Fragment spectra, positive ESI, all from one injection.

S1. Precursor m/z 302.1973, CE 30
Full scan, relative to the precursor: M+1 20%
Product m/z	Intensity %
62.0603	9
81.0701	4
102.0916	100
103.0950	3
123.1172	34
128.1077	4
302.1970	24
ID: Ion formula C15H28NO5+; adduct and structure open. RT 0.9 min.
Assigned peaks: m/z 62.0603 C2H8NO+; m/z 81.0701 C6H9+; m/z 102.0916 C5H12NO+; m/z 123.1172 C9H15+ (C6H13NO5 lost); m/z 302.1970 C15H28NO5+ precursor

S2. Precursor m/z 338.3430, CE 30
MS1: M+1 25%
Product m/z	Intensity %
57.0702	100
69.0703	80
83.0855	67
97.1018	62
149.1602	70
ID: Ion formula C22H44NO+; adduct and structure open. RT 1.0 min.
Assigned peaks: m/z 57.0702 C4H9+; m/z 69.0703 C5H9+; m/z 83.0855 C6H11+; m/z 97.1018 C7H13+

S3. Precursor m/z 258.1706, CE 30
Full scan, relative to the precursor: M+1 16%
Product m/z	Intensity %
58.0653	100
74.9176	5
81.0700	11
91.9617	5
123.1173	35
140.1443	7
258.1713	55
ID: Ion C13H24NO4+, likely [M+H]+ of C13H23NO4; structure open. RT 1.5 min.
Assigned peaks: m/z 58.0653 C3H8N+; m/z 81.0700 C6H9+ (C7H15NO4 lost); m/z 123.1173 C9H15+ (C4H9NO4 lost); m/z 140.1443 C9H18N+ (C4H6O4 lost); m/z 258.1713 C13H24NO4+ precursor
Candidates for C13H23NO4 [M+H]+, with the chance of each: 4-oxo-4-(2,2,6,6-tetramethylpiperidin-4-yl)oxybutanoic acid, CC1(C)CC(OC(=O)CCC(=O)O)CC(C)(C)N1, p=0.39; COC(=O)CC(=O)OC1CC(C)(C)NC(C)(C)C1, p=0.07; not listed, p=0.54

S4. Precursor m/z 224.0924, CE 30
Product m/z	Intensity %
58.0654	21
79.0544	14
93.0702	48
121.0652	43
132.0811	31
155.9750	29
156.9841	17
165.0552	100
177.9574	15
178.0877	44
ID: Ion C11H14NO4+, likely [M+H]+ of C11H13NO4; structure open. Likely class: Carboxylic acids and derivatives. RT 1.4 min.
Assigned peaks: m/z 58.0654 C3H8N+ (C8H6O4 lost); m/z 79.0544 C6H7+ (C5H7NO4 lost); m/z 93.0702 C7H9+ (C4H5NO4 lost); m/z 121.0652 C8H9O+ (C3H5NO3 lost); m/z 132.0811 C9H10N+ (C2H4O4 lost); m/z 165.0552 C9H9O3+ (C2H5NO lost); m/z 178.0877 C10H12NO2+ (CH2O2 lost)

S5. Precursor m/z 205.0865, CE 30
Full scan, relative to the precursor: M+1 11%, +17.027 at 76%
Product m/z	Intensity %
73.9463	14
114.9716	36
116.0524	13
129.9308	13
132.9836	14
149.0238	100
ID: Ion formula C12H13O3+; adduct and structure open. RT 1.9 min.
Assigned peaks: m/z 149.0238 C8H5O3+ (C4H8 lost)

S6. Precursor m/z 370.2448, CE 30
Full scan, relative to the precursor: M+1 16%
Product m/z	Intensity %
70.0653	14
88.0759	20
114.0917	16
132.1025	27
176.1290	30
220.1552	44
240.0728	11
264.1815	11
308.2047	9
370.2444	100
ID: Ion formula C16H36NO8+; adduct and structure open. RT 0.9 min.
Assigned peaks: m/z 70.0653 C4H8N+; m/z 88.0759 C4H10NO+; m/z 114.0917 C6H12NO+; m/z 132.1025 C6H14NO2+; m/z 176.1290 C8H18NO3+ (C8H18O5 lost); m/z 220.1552 C10H22NO4+ (C6H14O4 lost); m/z 264.1815 C12H26NO5+ (C4H10O3 lost); m/z 370.2444 C16H36NO8+ precursor

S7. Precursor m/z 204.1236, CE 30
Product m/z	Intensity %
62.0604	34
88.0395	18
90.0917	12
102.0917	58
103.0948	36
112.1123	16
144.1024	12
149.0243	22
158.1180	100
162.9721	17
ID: Ion formula C9H18NO4+; adduct and structure open. Likely class: Carboxylic acids and derivatives. RT 1.2 min.
Assigned peaks: m/z 62.0604 C2H8NO+ (C7H10O3 lost); m/z 88.0395 C3H6NO2+ (C6H12O2 lost); m/z 90.0917 C4H12NO+ (C5H6O3 lost); m/z 102.0917 C5H12NO+ (C4H6O3 lost); m/z 112.1123 C7H14N+ (C2H4O4 lost); m/z 144.1024 C7H14NO2+ (C2H4O2 lost); m/z 158.1180 C8H16NO2+ (CH2O2 lost)

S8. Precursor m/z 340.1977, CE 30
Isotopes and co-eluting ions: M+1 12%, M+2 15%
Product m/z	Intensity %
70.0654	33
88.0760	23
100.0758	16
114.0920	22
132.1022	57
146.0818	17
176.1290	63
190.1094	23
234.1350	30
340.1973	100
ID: Tentative composition C14H30NO8+. RT 1.1 min.
Assigned peaks: m/z 70.0654 C4H8N+; m/z 88.0760 C4H10NO+; m/z 100.0758 C5H10NO+; m/z 114.0920 C6H12NO+; m/z 132.1022 C6H14NO2+; m/z 146.0818 C6H12NO3+ (C8H18O5 lost); m/z 176.1290 C8H18NO3+ (C6H12O5 lost); m/z 234.1350 C10H20NO5+ (C4H10O3 lost); m/z 340.1973 C14H30NO8+ precursor

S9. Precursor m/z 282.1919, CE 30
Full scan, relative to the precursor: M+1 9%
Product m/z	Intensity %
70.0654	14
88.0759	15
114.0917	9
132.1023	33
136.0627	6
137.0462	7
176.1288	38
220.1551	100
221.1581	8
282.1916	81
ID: Ion C12H28NO6+, likely [M+H]+ of C12H27NO6; structure open. RT 0.9 min.
Assigned peaks: m/z 70.0654 C4H8N+; m/z 88.0759 C4H10NO+ (C8H18O5 lost); m/z 114.0917 C6H12NO+ (C6H16O5 lost); m/z 132.1023 C6H14NO2+ (C6H14O4 lost); m/z 176.1288 C8H18NO3+ (C4H10O3 lost); m/z 220.1551 C10H22NO4+ (C2H6O2 lost); m/z 282.1916 C12H28NO6+ precursor
Candidates for C12H27NO6 [M+H]+, with the chance of each: 2-[2-[bis[2-(2-hydroxyethoxy)ethyl]amino]ethoxy]ethanol, OCCOCCN(CCOCCO)CCOCCO, p=0.50; not listed, p=0.50

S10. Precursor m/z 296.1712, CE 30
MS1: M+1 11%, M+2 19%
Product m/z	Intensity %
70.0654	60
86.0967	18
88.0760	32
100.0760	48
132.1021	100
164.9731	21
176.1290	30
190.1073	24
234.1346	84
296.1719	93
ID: Formula only (level 4): ion C12H26NO7+; adduct uncertain. RT 1.1 min.
Assigned peaks: m/z 176.1290 C8H18NO3+ (C4H8O4 lost); m/z 190.1073 C8H16NO4+ (C4H10O3 lost); m/z 234.1346 C10H20NO5+ (C2H6O2 lost); m/z 296.1719 C12H26NO7+ precursor

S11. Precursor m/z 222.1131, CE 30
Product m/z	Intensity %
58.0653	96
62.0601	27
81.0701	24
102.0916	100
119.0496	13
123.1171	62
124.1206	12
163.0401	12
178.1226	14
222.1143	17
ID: Ion formula C12H16NO3+; adduct and structure open. RT 1.5 min.
Assigned peaks: m/z 58.0653 C3H8N+ (C9H8O3 lost); m/z 62.0601 C2H8NO+ (C10H8O2 lost); m/z 81.0701 C6H9+ (C6H7NO3 lost); m/z 102.0916 C5H12NO+ (C7H4O2 lost); m/z 119.0496 C8H7O+ (C4H9NO2 lost); m/z 123.1171 C9H15+ (C3HNO3 lost); m/z 163.0401 C9H7O3+ (C3H9N lost); m/z 178.1226 C11H16NO+ (CO2 lost); m/z 222.1143 C12H16NO3+ precursor

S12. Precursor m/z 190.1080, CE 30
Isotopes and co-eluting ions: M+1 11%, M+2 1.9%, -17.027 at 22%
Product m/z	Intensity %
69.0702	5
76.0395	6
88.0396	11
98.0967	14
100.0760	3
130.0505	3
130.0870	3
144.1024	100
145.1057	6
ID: Ion formula C8H16NO4+; adduct and structure open. May be an in-source fragment of S8. RT 1.1 min.
Assigned peaks: m/z 69.0702 C5H9+ (C3H7NO4 lost); m/z 76.0395 C2H6NO2+ (C6H10O2 lost); m/z 88.0396 C3H6NO2+ (C5H10O2 lost); m/z 98.0967 C6H12N+ (C2H4O4 lost); m/z 144.1024 C7H14NO2+ (CH2O2 lost)

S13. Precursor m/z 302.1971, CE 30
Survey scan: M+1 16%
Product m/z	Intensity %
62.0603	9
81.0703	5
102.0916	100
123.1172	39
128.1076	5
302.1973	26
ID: Ion formula C15H28NO5+; adduct and structure open. RT 1.3 min.
Assigned peaks: m/z 62.0603 C2H8NO+; m/z 81.0703 C6H9+; m/z 102.0916 C5H12NO+; m/z 123.1172 C9H15+ (C6H13NO5 lost); m/z 128.1076 C7H14NO+ (C8H14O4 lost); m/z 302.1973 C15H28NO5+ precursor

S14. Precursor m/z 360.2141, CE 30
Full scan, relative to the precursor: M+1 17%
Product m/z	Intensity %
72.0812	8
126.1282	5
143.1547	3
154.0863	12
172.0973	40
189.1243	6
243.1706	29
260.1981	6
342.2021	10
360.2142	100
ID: Ion formula C16H30N3O6+; adduct and structure open. Likely class: Carboxylic acids and derivatives. RT 1.1 min.
Assigned peaks: m/z 72.0812 C4H10N+; m/z 126.1282 C8H16N+; m/z 143.1547 C8H19N2+; m/z 154.0863 C8H12NO2+; m/z 172.0973 C8H14NO3+ (C8H16N2O3 lost); m/z 189.1243 C8H17N2O3+ (C8H13NO3 lost); m/z 243.1706 C12H23N2O3+ (C4H7NO3 lost); m/z 260.1981 C12H26N3O3+ (C4H4O3 lost); m/z 360.2142 C16H30N3O6+ precursor

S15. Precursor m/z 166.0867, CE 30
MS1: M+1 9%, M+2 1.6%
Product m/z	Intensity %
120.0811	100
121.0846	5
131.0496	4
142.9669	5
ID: Ion formula C9H12NO2+; adduct and structure open. Likely class: Carboxylic acids and derivatives. RT 1.3 min.
Assigned peaks: m/z 120.0811 C8H10N+ (CH2O2 lost)

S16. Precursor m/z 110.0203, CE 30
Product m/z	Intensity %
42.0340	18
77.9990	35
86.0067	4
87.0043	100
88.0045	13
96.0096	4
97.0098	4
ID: Unassigned. RT 1.5 min.

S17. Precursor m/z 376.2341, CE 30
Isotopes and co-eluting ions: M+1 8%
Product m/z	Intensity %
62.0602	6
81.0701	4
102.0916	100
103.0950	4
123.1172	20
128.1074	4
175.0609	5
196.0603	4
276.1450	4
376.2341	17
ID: Tentative composition C18H34NO7+. RT 0.9 min.
Assigned peaks: m/z 62.0602 C2H8NO+; m/z 102.0916 C5H12NO+; m/z 123.1172 C9H15+; m/z 175.0609 C7H11O5+; m/z 196.0603 C9H10NO4+ (C9H24O3 lost); m/z 276.1450 C12H22NO6+ (C6H12O lost); m/z 376.2341 C18H34NO7+ precursor

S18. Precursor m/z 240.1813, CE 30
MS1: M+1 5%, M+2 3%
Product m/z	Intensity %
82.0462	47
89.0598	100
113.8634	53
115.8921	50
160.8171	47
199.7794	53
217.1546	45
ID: No annotation. RT 1.3 min.

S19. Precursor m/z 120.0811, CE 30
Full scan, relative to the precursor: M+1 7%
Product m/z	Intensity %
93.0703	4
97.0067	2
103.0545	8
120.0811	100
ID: Ion formula C8H10N+; adduct and structure open. May be an in-source fragment. RT 1.3 min.
Assigned peaks: m/z 93.0703 C7H9+ (HCN lost); m/z 103.0545 C8H7+ (NH3 lost); m/z 120.0811 C8H10N+ precursor

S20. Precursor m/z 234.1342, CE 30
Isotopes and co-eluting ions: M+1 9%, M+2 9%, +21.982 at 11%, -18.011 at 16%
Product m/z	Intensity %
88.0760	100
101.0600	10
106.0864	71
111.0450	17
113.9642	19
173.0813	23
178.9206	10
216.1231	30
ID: Ion formula C10H20NO5+; adduct and structure open. RT 1.2 min.
Assigned peaks: m/z 88.0760 C4H10NO+ (C6H10O4 lost); m/z 101.0600 C5H9O2+ (C5H11NO3 lost); m/z 106.0864 C4H12NO2+ (C6H8O3 lost); m/z 111.0450 C6H7O2+ (C4H13NO3 lost); m/z 173.0813 C8H13O4+ (C2H7NO lost); m/z 216.1231 C10H18NO4+ (H2O lost)

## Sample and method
MS platform: Thermo Orbitrap Exploris 120
Method: positive ion mode
Strain: isolate FR1
Treatment: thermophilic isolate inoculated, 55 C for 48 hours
Material: sterilized milk culture
Group: thermophile
Sample: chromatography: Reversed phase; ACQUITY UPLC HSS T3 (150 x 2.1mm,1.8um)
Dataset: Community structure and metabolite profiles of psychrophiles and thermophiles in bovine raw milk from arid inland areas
